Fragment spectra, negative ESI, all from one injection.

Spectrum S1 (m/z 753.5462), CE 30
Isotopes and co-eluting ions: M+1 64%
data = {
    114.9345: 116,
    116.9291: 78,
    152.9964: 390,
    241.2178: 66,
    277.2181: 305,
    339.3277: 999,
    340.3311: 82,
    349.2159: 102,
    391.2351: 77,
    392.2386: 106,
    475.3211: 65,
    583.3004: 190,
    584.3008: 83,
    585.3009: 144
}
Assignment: Lipid: PA 18:3_22:0 (C43H79O8P, [M-H]-). Retention 7.3 min.
Peaks: 152.9964 C3H6O5P-; 241.2178 C15H29O2-; 277.2181 C18H29O2-; 339.3277 C22H43O2-; 349.2159 C17H34O5P-; 475.3211 C25H48O6P-

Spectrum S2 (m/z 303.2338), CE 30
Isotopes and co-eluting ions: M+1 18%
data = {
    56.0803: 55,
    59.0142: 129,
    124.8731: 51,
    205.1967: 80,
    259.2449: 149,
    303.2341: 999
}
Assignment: C20H31O2-; most likely C20H32O2 as [M-H]-. No structure assigned. Class: Fatty Acyls. Retention 7.5 min.
Peaks: 59.0142 C2H3O2-; 205.1967 C15H25- (C5H6O2 lost); 259.2449 C19H31- (CO2 lost); 303.2341 C20H31O2- precursor

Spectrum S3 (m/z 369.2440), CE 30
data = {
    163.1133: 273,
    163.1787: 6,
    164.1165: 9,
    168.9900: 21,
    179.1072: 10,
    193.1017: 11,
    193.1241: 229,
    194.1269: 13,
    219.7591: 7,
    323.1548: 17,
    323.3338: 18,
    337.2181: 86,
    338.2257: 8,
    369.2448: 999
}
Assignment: C24H33O3-; most likely C24H34O3 as [M-H]-. No structure assigned. Class: Benzene and substituted derivatives. Retention 7.1 min.
Peaks: 163.1133 C11H15O-; 193.1241 C12H17O2-; 337.2181 C23H29O2- (CH4O lost); 369.2448 C24H33O3- precursor

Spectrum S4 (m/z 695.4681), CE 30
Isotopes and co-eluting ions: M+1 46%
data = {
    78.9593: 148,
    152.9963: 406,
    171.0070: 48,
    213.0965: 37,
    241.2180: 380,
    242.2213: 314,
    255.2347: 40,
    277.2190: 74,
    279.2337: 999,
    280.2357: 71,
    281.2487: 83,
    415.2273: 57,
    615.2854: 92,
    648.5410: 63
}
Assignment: phosphatidic acid; PA 18:2_18:2; C39H69O8P; [M-H]-. Retention 7.0 min.
Peaks: 78.9593 O3P-; 152.9963 C3H6O5P-; 171.0070 C3H8O6P-; 241.2180 C15H29O2-; 255.2347 C16H31O2-; 277.2190 C18H29O2-; 279.2337 C18H31O2-; 281.2487 C18H33O2-; 415.2273 C21H36O6P-

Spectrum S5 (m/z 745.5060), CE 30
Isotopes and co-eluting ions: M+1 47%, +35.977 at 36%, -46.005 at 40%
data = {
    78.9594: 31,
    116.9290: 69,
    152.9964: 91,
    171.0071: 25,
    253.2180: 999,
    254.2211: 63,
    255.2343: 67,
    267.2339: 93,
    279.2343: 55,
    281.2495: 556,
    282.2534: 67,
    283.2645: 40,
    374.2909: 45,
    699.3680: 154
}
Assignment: Head-group and chain ions give phosphatidylglycerol (or its isomer BMP): PG 16:1_18:1, C40H75O10P, [M-H]-. Retention 7.4 min.
Peaks: 152.9964 C3H6O5P-; 253.2180 C16H29O2-; 255.2343 C16H31O2-; 267.2339 C17H31O2-; 279.2343 C18H31O2-; 281.2495 C18H33O2-; 283.2645 C18H35O2-

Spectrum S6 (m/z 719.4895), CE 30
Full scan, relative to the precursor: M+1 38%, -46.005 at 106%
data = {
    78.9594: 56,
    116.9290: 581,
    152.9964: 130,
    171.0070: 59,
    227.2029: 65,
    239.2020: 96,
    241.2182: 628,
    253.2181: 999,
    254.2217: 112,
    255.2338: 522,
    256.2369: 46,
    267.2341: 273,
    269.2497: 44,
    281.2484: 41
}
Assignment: Level 3: PG 32:1 | C38H73O10P | [M-H]-. Retention 7.2 min.
Peaks: 78.9594 O3P-; 152.9964 C3H6O5P-; 171.0070 C3H8O6P-; 227.2029 C14H27O2-; 239.2020 C15H27O2-; 241.2182 C15H29O2-; 253.2181 C16H29O2-; 255.2338 C16H31O2-; 267.2341 C17H31O2-; 269.2497 C17H33O2-

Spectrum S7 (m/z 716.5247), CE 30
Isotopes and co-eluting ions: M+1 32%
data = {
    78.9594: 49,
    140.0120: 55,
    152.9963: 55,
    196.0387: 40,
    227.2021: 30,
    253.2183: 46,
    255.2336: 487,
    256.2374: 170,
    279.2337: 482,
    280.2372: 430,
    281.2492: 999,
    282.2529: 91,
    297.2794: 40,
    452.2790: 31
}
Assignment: phosphatidylethanolamine; PE 16:0_18:1; C39H76NO8P; [M-H]-. Retention 6.9 min.
Peaks: 78.9594 O3P-; 140.0120 C2H7NO4P-; 152.9963 C3H6O5P-; 253.2183 C16H29O2-; 255.2336 C16H31O2-; 279.2337 C18H31O2-; 281.2492 C18H33O2-

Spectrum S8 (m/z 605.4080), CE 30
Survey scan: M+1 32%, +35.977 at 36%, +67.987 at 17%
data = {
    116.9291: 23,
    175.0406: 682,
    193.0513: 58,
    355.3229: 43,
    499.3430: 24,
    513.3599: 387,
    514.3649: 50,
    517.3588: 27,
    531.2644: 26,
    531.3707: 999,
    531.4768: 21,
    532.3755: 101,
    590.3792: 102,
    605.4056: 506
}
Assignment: The ion is C35H57O8-. Class: Cinnamic acids and derivatives. Retention 7.4 min.
Peaks: 175.0406 C10H7O3-; 193.0513 C10H9O4-; 355.3229 C22H43O3-; 513.3599 C32H49O5- (C3H8O3 lost); 531.3707 C32H51O6- (C3H6O2 lost); 605.4056 C35H57O8- precursor

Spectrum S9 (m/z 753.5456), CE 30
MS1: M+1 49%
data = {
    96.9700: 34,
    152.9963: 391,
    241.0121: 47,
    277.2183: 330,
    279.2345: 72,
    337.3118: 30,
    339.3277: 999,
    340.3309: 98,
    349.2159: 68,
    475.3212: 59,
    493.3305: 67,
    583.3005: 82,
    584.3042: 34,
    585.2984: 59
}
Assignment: [M-H]- of PA 18:3_22:0, C43H79O8P (rule-based lipid annotation). Chain lengths come from the fragments; sn-positions and double-bond positions are open. Retention 6.9 min.
Peaks: 152.9963 C3H6O5P-; 241.0121 C6H10O8P-; 277.2183 C18H29O2-; 279.2345 C18H31O2-; 339.3277 C22H43O2-; 349.2159 C17H34O5P-; 475.3212 C25H48O6P-; 493.3305 C25H50O7P-

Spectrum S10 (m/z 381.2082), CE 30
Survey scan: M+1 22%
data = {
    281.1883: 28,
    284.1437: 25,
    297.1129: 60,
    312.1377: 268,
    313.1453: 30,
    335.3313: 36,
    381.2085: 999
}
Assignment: C24H29O4-; most likely C24H30O4 as [M-H]-. No structure assigned. Retention 7.1 min.
Peaks: 312.1377 C19H20O4-•; 313.1453 C19H21O4- (C5H8 lost); 381.2085 C24H29O4- precursor

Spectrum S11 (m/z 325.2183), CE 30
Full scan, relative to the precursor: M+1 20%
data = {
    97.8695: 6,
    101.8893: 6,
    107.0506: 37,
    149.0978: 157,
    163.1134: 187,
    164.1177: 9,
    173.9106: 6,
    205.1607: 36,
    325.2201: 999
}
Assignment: C22H29O2-; most likely C22H30O2 as [M-H]-. No structure assigned. Class: Benzene and substituted derivatives. Retention 7.2 min.
Candidates for C22H30O2 [M-H]-, with the chance of each: Cc1cc(Cc2cc(C)cc(C(C)(C)C)c2O)c(O)c(C(C)C)c1 (0.15); 2,4-ditert-butyl-6-[(2-hydroxy-5-methylphenyl)methyl]phenol, Cc1ccc(O)c(Cc2cc(C(C)(C)C)cc(C(C)(C)C)c2O)c1 (0.06); 2,6-ditert-butyl-4-[(2-hydroxy-5-methylphenyl)methyl]phenol, Cc1ccc(O)c(Cc2cc(C(C)(C)C)c(O)c(C(C)(C)C)c2)c1 (0.03); other (0.76)
Peaks: 107.0506 C7H7O-; 149.0978 C10H13O-; 163.1134 C11H15O-; 205.1607 C14H21O-; 325.2201 C22H29O2- precursor

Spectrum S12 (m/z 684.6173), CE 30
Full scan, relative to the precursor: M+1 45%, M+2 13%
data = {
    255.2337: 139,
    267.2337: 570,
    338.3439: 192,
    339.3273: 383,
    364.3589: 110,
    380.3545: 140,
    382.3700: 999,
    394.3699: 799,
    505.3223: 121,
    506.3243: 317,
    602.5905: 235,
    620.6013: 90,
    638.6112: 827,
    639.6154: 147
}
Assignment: The ion is C41H82NO6-. Class: Sphingolipids. Retention 7.4 min.
Peaks: 255.2337 C16H31O2-; 267.2337 C17H31O2-; 338.3439 C22H44NO-; 339.3273 C22H43O2-; 364.3589 C24H46NO-; 380.3545 C24H46NO2-; 382.3700 C24H48NO2-; 394.3699 C25H48NO2-; 602.5905 C40H76NO2- (CH6O4 lost); 620.6013 C40H78NO3- (CH2O2 + H2O lost); 638.6112 C40H80NO4- (CH2O2 lost)

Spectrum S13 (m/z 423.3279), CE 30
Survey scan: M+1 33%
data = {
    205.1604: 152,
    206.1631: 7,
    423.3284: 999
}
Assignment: C29H43O2-; most likely C29H44O2 as [M-H]-. No structure assigned. Class: Benzene and substituted derivatives. Retention 7.2 min.
Candidates for C29H44O2 [M-H]-, with the chance of each: CC(C)(C)c1cc(Cc2cc(C(C)(C)C)cc(C(C)(C)C)c2O)c(O)c(C(C)(C)C)c1 (0.21); Antioxidant 702, CC(C)(C)c1cc(Cc2cc(C(C)(C)C)c(O)c(C(C)(C)C)c2)cc(C(C)(C)C)c1O (0.08); CC(C)(C)CC(C)(C)c1ccc(O)c(Cc2cc(C(C)(C)CC(C)(C)C)ccc2O)c1 (0.08); CC(C)(C)c1cc(O)c(Cc2c(O)cc(C(C)(C)C)cc2C(C)(C)C)c(C(C)(C)C)c1 (0.04); other (0.59)
Peaks: 205.1604 C14H21O-; 423.3284 C29H43O2- precursor

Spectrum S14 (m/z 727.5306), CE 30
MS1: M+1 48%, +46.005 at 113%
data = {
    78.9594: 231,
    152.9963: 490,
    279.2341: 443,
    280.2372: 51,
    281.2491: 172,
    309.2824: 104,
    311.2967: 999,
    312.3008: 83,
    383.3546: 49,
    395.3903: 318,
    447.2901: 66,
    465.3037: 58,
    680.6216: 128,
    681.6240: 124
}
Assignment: Level 3: PA 18:2_20:0 | C41H77O8P | [M-H]-. Double-bond positions are not determined. Retention 7.0 min.
Peaks: 78.9594 O3P-; 152.9963 C3H6O5P-; 279.2341 C18H31O2-; 281.2491 C18H33O2-; 311.2967 C20H39O2-; 383.3546 C24H47O3-; 395.3903 C26H51O2-; 447.2901 C23H44O6P-

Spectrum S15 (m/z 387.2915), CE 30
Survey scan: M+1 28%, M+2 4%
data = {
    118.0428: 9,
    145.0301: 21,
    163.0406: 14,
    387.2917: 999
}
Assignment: C25H39O3-; most likely C25H40O3 as [M-H]-. No structure assigned. Class: Cinnamic acids and derivatives. Retention 7.2 min.
Candidates for C25H40O3 [M-H]-, with the chance of each: Hexadecyl 3-(4-hydroxyphenyl)prop-2-enoate, CCCCCCCCCCCCCCCCOC(=O)C=Cc1ccc(O)cc1 (0.22); other (0.78)
Peaks: 118.0428 C8H6O-•; 145.0301 C9H5O2-; 163.0406 C9H7O3-; 387.2917 C25H39O3- precursor

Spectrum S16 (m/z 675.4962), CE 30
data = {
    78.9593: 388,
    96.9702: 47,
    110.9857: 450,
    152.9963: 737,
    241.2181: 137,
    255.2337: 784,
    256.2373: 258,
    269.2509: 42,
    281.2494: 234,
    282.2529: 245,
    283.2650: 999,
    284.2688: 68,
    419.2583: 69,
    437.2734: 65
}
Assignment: C37H72O8P-; most likely C37H73O8P as [M-H]-. No structure assigned. Class: Glycerophospholipids. Retention 6.9 min.
Peaks: 78.9593 O3P-; 96.9702 H2O4P-; 110.9857 CH4O4P-; 152.9963 C3H6O5P-; 241.2181 C15H29O2-; 255.2337 C16H31O2-; 281.2494 C18H33O2-; 283.2650 C18H35O2-; 419.2583 C21H40O6P-

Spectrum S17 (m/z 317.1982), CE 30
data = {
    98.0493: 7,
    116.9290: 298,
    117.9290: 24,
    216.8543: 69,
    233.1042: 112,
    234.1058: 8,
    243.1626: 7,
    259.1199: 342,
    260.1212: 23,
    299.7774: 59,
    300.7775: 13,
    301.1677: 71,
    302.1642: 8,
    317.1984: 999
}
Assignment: The ion is C16H29O6-. This ion alone may not settle the call. Retention 7.3 min.
Peaks: 233.1042 C10H17O6- (C6H12 lost); 259.1199 C12H19O6- (C4H10 lost); 301.1677 C15H25O6- (CH4 lost); 317.1984 C16H29O6- precursor

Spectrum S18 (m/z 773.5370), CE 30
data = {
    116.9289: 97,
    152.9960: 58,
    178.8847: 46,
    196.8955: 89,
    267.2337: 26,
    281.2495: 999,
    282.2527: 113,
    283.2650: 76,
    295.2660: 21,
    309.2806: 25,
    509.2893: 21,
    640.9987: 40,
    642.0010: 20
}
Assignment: The ion is C42H78O10P-. Class: Glycerophospholipids. Retention 7.0 min.
Peaks: 152.9960 C3H6O5P-; 281.2495 C18H33O2-; 283.2650 C18H35O2-

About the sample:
Instrument: Thermo Orbitrap Exploris 120
Group: thermophile
Material: sterilized milk culture
Strain: isolate BR2
Method: negative ion mode
Treatment: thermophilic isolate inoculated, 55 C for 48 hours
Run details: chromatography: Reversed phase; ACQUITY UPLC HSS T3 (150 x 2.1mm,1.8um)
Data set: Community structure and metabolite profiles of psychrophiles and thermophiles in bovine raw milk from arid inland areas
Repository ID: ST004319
